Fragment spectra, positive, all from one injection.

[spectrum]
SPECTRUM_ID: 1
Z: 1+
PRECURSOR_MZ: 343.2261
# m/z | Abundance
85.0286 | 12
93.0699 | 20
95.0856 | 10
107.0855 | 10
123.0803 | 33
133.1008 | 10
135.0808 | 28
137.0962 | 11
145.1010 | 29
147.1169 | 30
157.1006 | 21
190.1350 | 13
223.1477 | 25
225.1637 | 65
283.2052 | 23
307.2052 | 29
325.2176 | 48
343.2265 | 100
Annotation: Composition C22H31O3+; not identified further. Eluted at 250 s.
Fragment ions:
  m/z 343.2265 C22H31O3+ (precursor)
  m/z 307.2052 C22H27O+ (loss of 2 H2O)
  m/z 283.2052 C20H27O+ (loss of C2H4O2)
  m/z 225.1637 C17H21+
  m/z 223.1477 C17H19+
  m/z 190.1350 C13H18O+•
  m/z 157.1006 C12H13+
  m/z 147.1169 C11H15+
  m/z 145.1010 C11H13+
  m/z 137.0962 C9H13O+
  m/z 135.0808 C9H11O+
  m/z 133.1008 C10H13+
  m/z 123.0803 C8H11O+
  m/z 107.0855 C8H11+
  m/z 95.0856 C7H11+
  m/z 93.0699 C7H9+
  m/z 85.0286 C4H5O2+

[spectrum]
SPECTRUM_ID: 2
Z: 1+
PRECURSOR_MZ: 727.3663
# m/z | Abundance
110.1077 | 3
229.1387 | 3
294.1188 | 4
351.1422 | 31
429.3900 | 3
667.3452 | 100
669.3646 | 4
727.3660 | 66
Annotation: Composition C38H56NaO12+; not identified further. Eluted at 276 s.
Fragment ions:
  m/z 727.3660 C38H56NaO12+ (precursor)
  m/z 667.3452 C36H52NaO10+ (loss of C2H4O2)
Chance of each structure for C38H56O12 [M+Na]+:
  CC(=O)OC1CC23CC24CCC(OC2OC(CO)C(O)C(O)C2O)C(C)(C)C4CC=C3C2(C)CC3(O)OC(C(=O)C4OC4(C)C)C(C)C3C12C (0.22)
  CC(=O)OC1CC23CC24CCC(OC2OC(C(O)CO)C(O)C2O)C(C)(C)C4CC=C3C2(C)C1(C)CC1C(C)C(C(=O)C3OC3(C)C)OC12O (0.04)
  not listed (0.74)

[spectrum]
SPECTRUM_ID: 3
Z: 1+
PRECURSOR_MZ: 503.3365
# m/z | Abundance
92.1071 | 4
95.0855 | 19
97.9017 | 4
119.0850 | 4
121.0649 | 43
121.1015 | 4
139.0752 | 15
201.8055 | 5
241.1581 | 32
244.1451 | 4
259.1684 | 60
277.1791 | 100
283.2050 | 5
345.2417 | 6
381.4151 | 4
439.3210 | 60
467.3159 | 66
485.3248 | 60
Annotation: Composition C30H47O6+; not identified further. Eluted at 258 s.
Fragment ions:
  m/z 485.3248 C30H45O5+ (loss of H2O)
  m/z 467.3159 C30H43O4+ (loss of 2 H2O)
  m/z 439.3210 C29H43O3+ (loss of CH2O2 + H2O)
  m/z 345.2417 C22H33O3+
  m/z 283.2050 C20H27O+
  m/z 277.1791 C17H25O3+
  m/z 259.1684 C17H23O2+
  m/z 241.1581 C17H21O+
  m/z 139.0752 C8H11O2+
  m/z 121.0649 C8H9O+
  m/z 119.0850 C9H11+
  m/z 95.0855 C7H11+

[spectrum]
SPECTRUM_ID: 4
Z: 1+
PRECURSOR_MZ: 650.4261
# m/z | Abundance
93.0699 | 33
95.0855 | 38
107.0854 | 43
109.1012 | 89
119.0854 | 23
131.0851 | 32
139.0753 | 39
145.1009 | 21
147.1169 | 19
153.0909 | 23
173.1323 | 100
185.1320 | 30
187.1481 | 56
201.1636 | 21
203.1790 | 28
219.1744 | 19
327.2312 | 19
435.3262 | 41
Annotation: Composition C36H60NO9+; not identified further. Class: Prenol lipids. Eluted at 271 s.
Fragment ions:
  m/z 327.2312 C22H31O2+
  m/z 219.1744 C15H23O+
  m/z 203.1790 C15H23+
  m/z 201.1636 C15H21+
  m/z 187.1481 C14H19+
  m/z 185.1320 C14H17+
  m/z 173.1323 C13H17+
  m/z 153.0909 C9H13O2+
  m/z 147.1169 C11H15+
  m/z 145.1009 C11H13+
  m/z 139.0753 C8H11O2+
  m/z 131.0851 C10H11+
  m/z 119.0854 C9H11+
  m/z 109.1012 C8H13+
  m/z 107.0854 C8H11+
  m/z 95.0855 C7H11+
  m/z 93.0699 C7H9+

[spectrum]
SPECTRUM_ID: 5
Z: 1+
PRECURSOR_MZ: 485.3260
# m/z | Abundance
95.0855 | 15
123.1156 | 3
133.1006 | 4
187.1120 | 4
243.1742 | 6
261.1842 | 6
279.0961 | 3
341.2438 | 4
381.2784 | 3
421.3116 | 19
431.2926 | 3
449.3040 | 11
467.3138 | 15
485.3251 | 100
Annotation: Composition C30H45O5+; not identified further. Eluted at 270 s.
Fragment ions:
  m/z 485.3251 C30H45O5+ (precursor)
  m/z 467.3138 C30H43O4+ (loss of H2O)
  m/z 449.3040 C30H41O3+ (loss of 2 H2O)
  m/z 431.2926 C30H39O2+ (loss of 3 H2O)
  m/z 421.3116 C29H41O2+ (loss of CH2O2 + H2O)
  m/z 381.2784 C26H37O2+
  m/z 261.1842 C17H25O2+
  m/z 243.1742 C17H23O+
  m/z 187.1120 C13H15O+
  m/z 133.1006 C10H13+
  m/z 95.0855 C7H11+

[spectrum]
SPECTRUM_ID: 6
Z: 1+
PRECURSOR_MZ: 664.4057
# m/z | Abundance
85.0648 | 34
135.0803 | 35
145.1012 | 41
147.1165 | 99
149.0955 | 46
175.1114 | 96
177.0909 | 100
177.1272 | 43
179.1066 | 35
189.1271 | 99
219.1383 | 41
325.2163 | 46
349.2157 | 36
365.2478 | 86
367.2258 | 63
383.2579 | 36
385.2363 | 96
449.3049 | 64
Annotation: Likely formula C36H54O10 ([M+NH4]+, ion C36H58NO10+). Eluted at 274 s.
Fragment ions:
  m/z 385.2363 C24H33O4+
  m/z 383.2579 C25H35O3+
  m/z 367.2258 C24H31O3+
  m/z 365.2478 C25H33O2+
  m/z 349.2157 C24H29O2+
  m/z 325.2163 C22H29O2+
  m/z 219.1383 C14H19O2+
  m/z 189.1271 C13H17O+
  m/z 179.1066 C11H15O2+
  m/z 177.1272 C12H17O+
  m/z 177.0909 C11H13O2+
  m/z 175.1114 C12H15O+
  m/z 149.0955 C10H13O+
  m/z 147.1165 C11H15+
  m/z 145.1012 C11H13+
  m/z 135.0803 C9H11O+
  m/z 85.0648 C5H9O+

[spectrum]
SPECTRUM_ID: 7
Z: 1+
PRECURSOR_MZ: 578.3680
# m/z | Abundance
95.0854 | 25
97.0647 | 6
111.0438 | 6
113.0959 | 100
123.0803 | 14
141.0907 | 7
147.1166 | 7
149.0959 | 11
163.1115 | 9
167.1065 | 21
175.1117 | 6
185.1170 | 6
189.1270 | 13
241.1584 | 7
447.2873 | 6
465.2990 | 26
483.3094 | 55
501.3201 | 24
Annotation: Tentative: Dihydrocucurbitacin b (C32H48O8, [M+NH4]+), CC(=O)OC(C)(C)CCC(=O)C(C)(O)C1C(O)CC2(C)C3CC=C4C(CC(O)C(=O)C4(C)C)C3(C)C(=O)CC12C, or a close isomer. Eluted at 271 s.
Fragment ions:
  m/z 501.3201 C30H45O6+ (loss of C2H7NO2)
  m/z 483.3094 C30H43O5+ (loss of C2H9NO3)
  m/z 465.2990 C30H41O4+
  m/z 447.2873 C30H39O3+
  m/z 189.1270 C13H17O+
  m/z 185.1170 C10H17O3+
  m/z 175.1117 C12H15O+
  m/z 167.1065 C10H15O2+
  m/z 163.1115 C11H15O+
  m/z 149.0959 C10H13O+
  m/z 147.1166 C11H15+
  m/z 141.0907 C8H13O2+
  m/z 123.0803 C8H11O+
  m/z 113.0959 C7H13O+
  m/z 111.0438 C6H7O2+
  m/z 97.0647 C6H9O+
  m/z 95.0854 C7H11+

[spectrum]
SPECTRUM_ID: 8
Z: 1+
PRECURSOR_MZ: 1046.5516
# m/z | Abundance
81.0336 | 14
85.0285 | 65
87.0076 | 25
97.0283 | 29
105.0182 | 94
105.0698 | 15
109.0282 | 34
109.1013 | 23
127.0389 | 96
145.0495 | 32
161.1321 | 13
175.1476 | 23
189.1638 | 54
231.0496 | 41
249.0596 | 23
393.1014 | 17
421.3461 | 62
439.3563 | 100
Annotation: Likely formula C51H80O21 ([M+NH4]+, ion C51H84NO21+). Eluted at 251 s.
Fragment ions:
  m/z 439.3563 C30H47O2+
  m/z 421.3461 C30H45O+
  m/z 393.1014 C15H21O12+
  m/z 249.0596 C9H13O8+
  m/z 231.0496 C9H11O7+
  m/z 189.1638 C14H21+
  m/z 175.1476 C13H19+
  m/z 161.1321 C12H17+
  m/z 145.0495 C6H9O4+
  m/z 127.0389 C6H7O3+
  m/z 109.1013 C8H13+
  m/z 109.0282 C6H5O2+
  m/z 105.0698 C8H9+
  m/z 105.0182 C3H5O4+
  m/z 97.0283 C5H5O2+
  m/z 87.0076 C3H3O3+
  m/z 85.0285 C4H5O2+
  m/z 81.0336 C5H5O+

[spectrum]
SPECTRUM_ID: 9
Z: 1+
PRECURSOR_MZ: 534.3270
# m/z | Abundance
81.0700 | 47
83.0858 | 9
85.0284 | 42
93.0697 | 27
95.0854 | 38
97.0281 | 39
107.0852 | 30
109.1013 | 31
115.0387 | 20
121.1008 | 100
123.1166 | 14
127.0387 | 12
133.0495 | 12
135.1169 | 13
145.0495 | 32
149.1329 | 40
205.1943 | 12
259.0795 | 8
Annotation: Likely formula C26H44O10 ([M+NH4]+, ion C26H48NO10+). Class: Prenol lipids. Eluted at 253 s.
Fragment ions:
  m/z 205.1943 C15H25+
  m/z 149.1329 C11H17+
  m/z 145.0495 C6H9O4+
  m/z 135.1169 C10H15+
  m/z 133.0495 C5H9O4+
  m/z 127.0387 C6H7O3+
  m/z 123.1166 C9H15+
  m/z 121.1008 C9H13+
  m/z 115.0387 C5H7O3+
  m/z 109.1013 C8H13+
  m/z 107.0852 C8H11+
  m/z 97.0281 C5H5O2+
  m/z 95.0854 C7H11+
  m/z 93.0697 C7H9+
  m/z 85.0284 C4H5O2+
  m/z 83.0858 C6H11+
  m/z 81.0700 C6H9+
Chance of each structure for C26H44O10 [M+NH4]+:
  CC1CCC(C(C)(C)OC2OC(COC3OCC(O)C(O)C3O)C(O)C(O)C2O)CC2=C1CCC2C (0.08)
  C=CC(C)(CCC=C(C)CCC=C(C)C)OC1OC(COC2OCC(O)C(O)C2O)C(O)C(O)C1O (in silico) (0.04)
  not listed (0.88)

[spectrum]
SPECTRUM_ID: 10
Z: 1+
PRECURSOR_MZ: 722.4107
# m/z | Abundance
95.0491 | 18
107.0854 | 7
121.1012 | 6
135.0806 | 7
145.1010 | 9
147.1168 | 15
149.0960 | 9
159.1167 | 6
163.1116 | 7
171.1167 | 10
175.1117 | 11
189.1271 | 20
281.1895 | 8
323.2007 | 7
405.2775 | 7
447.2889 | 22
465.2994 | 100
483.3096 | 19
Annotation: Level 3: related to the [M+NH4]+ ion of Cucurbitacin B 2-O-beta-D-glucoside, CC(=O)OC(C)(C)C=CC(=O)C(C)(O)C1C(O)CC2(C)C3CC=C4C(CC(OC5OC(CO)C(O)C(O)C5O)C(=O)C4(C)C)C3(C)C(=O)CC12C, with -O (-15.9949 Da). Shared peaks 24, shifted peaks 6. Likely C38H56O12, observed as [M+NH4]+. The formula is firmer than the structure. Eluted at 275 s.
Fragment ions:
  m/z 483.3096 C30H43O5+
  m/z 465.2994 C30H41O4+
  m/z 405.2775 C28H37O2+
  m/z 189.1271 C13H17O+
  m/z 175.1117 C12H15O+
  m/z 171.1167 C13H15+
  m/z 159.1167 C12H15+
  m/z 149.0960 C10H13O+
  m/z 147.1168 C11H15+
  m/z 145.1010 C11H13+
  m/z 135.0806 C9H11O+
  m/z 121.1012 C9H13+
  m/z 107.0854 C8H11+
  m/z 95.0491 C6H7O+

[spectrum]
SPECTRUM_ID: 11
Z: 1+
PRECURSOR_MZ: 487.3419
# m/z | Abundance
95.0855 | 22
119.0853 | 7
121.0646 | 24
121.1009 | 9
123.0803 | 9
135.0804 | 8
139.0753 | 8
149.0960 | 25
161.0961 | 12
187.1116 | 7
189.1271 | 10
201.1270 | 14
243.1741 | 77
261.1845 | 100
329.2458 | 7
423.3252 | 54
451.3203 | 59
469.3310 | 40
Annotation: Composition C30H47O5+; not identified further. Eluted at 278 s.
Fragment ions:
  m/z 469.3310 C30H45O4+ (loss of H2O)
  m/z 451.3203 C30H43O3+ (loss of 2 H2O)
  m/z 423.3252 C29H43O2+ (loss of CH2O2 + H2O)
  m/z 329.2458 C22H33O2+
  m/z 261.1845 C17H25O2+
  m/z 243.1741 C17H23O+
  m/z 201.1270 C14H17O+
  m/z 189.1271 C13H17O+
  m/z 187.1116 C13H15O+
  m/z 161.0961 C11H13O+
  m/z 149.0960 C10H13O+
  m/z 139.0753 C8H11O2+
  m/z 135.0804 C9H11O+
  m/z 123.0803 C8H11O+
  m/z 121.1009 C9H13+
  m/z 121.0646 C8H9O+
  m/z 119.0853 C9H11+
  m/z 95.0855 C7H11+

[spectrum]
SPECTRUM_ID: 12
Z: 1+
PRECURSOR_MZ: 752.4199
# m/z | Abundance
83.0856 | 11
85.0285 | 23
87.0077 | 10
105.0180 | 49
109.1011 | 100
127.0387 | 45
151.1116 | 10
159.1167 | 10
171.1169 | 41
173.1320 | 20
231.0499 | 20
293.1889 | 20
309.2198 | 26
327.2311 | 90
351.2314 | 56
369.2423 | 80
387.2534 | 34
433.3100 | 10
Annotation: Likely formula C39H58O13 ([M+NH4]+, ion C39H62NO13+). Eluted at 252 s.
Fragment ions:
  m/z 433.3100 C30H41O2+
  m/z 387.2534 C24H35O4+
  m/z 369.2423 C24H33O3+
  m/z 351.2314 C24H31O2+
  m/z 327.2311 C22H31O2+
  m/z 309.2198 C22H29O+
  m/z 293.1889 C21H25O+
  m/z 231.0499 C9H11O7+
  m/z 173.1320 C13H17+
  m/z 171.1169 C13H15+
  m/z 159.1167 C12H15+
  m/z 151.1116 C10H15O+
  m/z 127.0387 C6H7O3+
  m/z 109.1011 C8H13+
  m/z 105.0180 C3H5O4+
  m/z 87.0077 C3H3O3+
  m/z 85.0285 C4H5O2+
  m/z 83.0856 C6H11+

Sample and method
Organism or sample type: Cucumis melo
Acquired on: Q Exactive
Run details: root section: inicio; material: radicle section (root); treatment: Bacillus subtilis tasA mutant; extract: methanol; time: 5 days after seed treatment
Dataset: Roots metabolome analysis bacteria
MassIVE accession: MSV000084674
